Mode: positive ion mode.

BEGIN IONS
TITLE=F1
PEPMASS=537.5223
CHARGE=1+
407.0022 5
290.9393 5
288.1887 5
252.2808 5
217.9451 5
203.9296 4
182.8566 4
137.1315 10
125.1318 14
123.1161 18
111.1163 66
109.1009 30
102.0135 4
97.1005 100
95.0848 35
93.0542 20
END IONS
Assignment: Ion C35H69O3+, likely [M+H]+ of C35H68O3; structure open. (p = 0.82). Elutes at 23.7 min.
Peak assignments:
137.1315 C10H17+
125.1318 C9H17+
123.1161 C9H15+
111.1163 C8H15+
109.1009 C8H13+
97.1005 C7H13+
95.0848 C7H11+
93.0542 C3H9O3+

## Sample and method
Source given for the study: soil microbial community
Mass spectrometer: LTQ Orbitrap Velos Pro
Material: arid grassland soil
Method: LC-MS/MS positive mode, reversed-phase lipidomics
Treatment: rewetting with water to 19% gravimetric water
Time: 10 min after wet-up
Project: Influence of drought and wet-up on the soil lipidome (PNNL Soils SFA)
Keywords: soil lipidomics, drought, wet-up
